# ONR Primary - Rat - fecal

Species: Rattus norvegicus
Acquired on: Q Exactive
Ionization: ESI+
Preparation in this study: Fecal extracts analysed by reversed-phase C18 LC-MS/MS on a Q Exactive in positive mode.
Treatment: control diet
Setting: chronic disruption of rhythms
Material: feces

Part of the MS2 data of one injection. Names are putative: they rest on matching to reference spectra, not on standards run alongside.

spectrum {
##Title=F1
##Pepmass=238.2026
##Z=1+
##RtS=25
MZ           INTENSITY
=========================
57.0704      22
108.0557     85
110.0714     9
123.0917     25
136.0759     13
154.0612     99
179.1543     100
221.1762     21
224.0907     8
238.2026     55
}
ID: Composition C12H24N5+; not identified further. Estimated probability 0.92.
Fragment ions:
57.0704: C4H9+
108.0557: C5H6N3+
110.0714: C5H8N3+
123.0917: C7H11N2+
179.1543: C11H19N2+ (loss of CH5N3)
221.1762: C12H21N4+ (loss of NH3)
238.2026: C12H24N5+ (precursor)

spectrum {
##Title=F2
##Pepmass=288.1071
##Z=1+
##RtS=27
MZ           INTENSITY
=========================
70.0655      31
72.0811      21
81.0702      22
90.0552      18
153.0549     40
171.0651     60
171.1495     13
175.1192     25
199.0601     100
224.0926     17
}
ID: Likely formula C12H17NO7 ([M+H]+, ion C12H18NO7+). Likely class: Carboxylic acids and derivatives. Estimated probability 0.95.
Fragment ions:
70.0655: C4H8N+
72.0811: C4H10N+
81.0702: C6H9+
90.0552: C3H8NO2+
153.0549: C8H9O3+
171.0651: C8H11O4+
199.0601: C9H11O5+ (loss of C3H7NO2)
224.0926: C11H14NO4+ (loss of CH2O2 + H2O)

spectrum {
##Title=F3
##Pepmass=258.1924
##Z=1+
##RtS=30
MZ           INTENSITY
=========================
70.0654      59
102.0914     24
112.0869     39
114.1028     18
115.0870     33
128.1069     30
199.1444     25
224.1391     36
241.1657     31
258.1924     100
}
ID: Likely formula C11H23N5O2 ([M+H]+, ion C11H24N5O2+). Likely class: Carboxylic acids and derivatives. Estimated probability 0.75.
Fragment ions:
70.0654: C4H8N+
102.0914: C5H12NO+
112.0869: C5H10N3+
114.1028: C5H12N3+
115.0870: C5H11N2O+
128.1069: C7H14NO+
199.1444: C10H19N2O2+ (loss of CH5N3)
241.1657: C11H21N4O2+ (loss of NH3)
258.1924: C11H24N5O2+ (precursor)

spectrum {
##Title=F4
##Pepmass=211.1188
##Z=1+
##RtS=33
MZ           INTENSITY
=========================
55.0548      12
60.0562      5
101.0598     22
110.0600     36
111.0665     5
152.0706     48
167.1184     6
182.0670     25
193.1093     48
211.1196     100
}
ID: Composition C9H15N4O2+; not identified further. Estimated probability 0.92.
Fragment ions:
55.0548: C4H7+
101.0598: C5H9O2+
110.0600: C6H8NO+
111.0665: C4H7N4+
152.0706: C8H10NO2+ (loss of CH5N3)
193.1093: C9H13N4O+ (loss of H2O)
211.1196: C9H15N4O2+ (precursor)

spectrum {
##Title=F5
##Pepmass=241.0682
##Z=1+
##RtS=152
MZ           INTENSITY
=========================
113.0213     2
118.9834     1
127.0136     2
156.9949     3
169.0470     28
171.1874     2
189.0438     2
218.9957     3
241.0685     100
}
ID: Likely formula C9H14O6 ([M+Na]+, ion C9H14NaO6+). Estimated probability 0.93.
Fragment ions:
113.0213: C3H6NaO3+
169.0470: C6H10NaO4+ (loss of C3H4O2)
241.0685: C9H14NaO6+ (precursor)

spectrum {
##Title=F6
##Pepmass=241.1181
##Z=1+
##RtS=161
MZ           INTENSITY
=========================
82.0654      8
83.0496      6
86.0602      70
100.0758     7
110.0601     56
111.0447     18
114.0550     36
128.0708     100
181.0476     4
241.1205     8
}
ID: Composition C11H17N2O4+; not identified further. Estimated probability 1.00.
Fragment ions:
82.0654: C5H8N+
83.0496: C5H7O+
86.0602: C4H8NO+
100.0758: C5H10NO+
110.0601: C6H8NO+
111.0447: C6H7O2+
114.0550: C5H8NO2+
128.0708: C6H10NO2+
241.1205: C11H17N2O4+ (precursor)

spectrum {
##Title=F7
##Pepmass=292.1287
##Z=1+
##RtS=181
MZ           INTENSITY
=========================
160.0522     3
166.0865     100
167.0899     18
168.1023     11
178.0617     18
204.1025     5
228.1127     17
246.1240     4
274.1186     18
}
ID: Likely formula C14H17N3O4 ([M+H]+, ion C14H18N3O4+). Estimated probability 0.90.
Fragment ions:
166.0865: C9H12NO2+
168.1023: C9H14NO2+
178.0617: C8H8N3O2+
204.1025: C12H14NO2+ (loss of C2H4N2O2)
228.1127: C13H14N3O+ (loss of CH2O2 + H2O)
246.1240: C13H16N3O2+ (loss of CH2O2)
274.1186: C14H16N3O3+ (loss of H2O)

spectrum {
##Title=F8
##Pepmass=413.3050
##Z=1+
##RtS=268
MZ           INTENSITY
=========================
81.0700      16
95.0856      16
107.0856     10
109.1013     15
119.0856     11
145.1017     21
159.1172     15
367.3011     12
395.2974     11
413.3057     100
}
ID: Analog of Dehydroeburicoic acid (C=C(CCC(C(=O)O)C1CCC2(C)C3=CCC4C(C)(CCC(O)C4(C)C)C3=CCC12C)C(C)C); mass difference -56.0626, -C4H8. So [M+H]+ of C27H40O3. The link is tentative.
Fragment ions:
81.0700: C6H9+
95.0856: C7H11+
107.0856: C8H11+
109.1013: C8H13+
119.0856: C9H11+
145.1017: C11H13+
159.1172: C12H15+
367.3011: C26H39O+ (loss of CH2O2)
413.3057: C27H41O3+ (precursor)

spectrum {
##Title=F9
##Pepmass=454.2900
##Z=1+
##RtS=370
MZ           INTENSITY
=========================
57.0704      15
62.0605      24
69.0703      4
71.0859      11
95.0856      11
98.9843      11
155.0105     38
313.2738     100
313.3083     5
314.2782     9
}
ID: C21H44NO7P, [M+H]+: LPE 16:0 or an isomer (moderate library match). Branching and the place of the chain on the backbone are not determined. Belongs to lysophosphatidylethanolamine.
Fragment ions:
57.0704: C4H9+
62.0605: C2H8NO+
69.0703: C5H9+
71.0859: C5H11+
95.0856: C7H11+
98.9843: H4O4P+
155.0105: C3H8O5P+
313.2738: C19H37O3+

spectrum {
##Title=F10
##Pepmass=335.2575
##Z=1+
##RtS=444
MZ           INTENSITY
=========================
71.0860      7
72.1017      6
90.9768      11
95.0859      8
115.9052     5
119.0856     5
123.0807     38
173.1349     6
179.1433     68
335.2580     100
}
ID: Composition C21H35O3+; not identified further. Estimated probability 0.99.
Fragment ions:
71.0860: C5H11+
95.0859: C7H11+
119.0856: C9H11+
123.0807: C8H11O+
179.1433: C12H19O+
335.2580: C21H35O3+ (precursor)
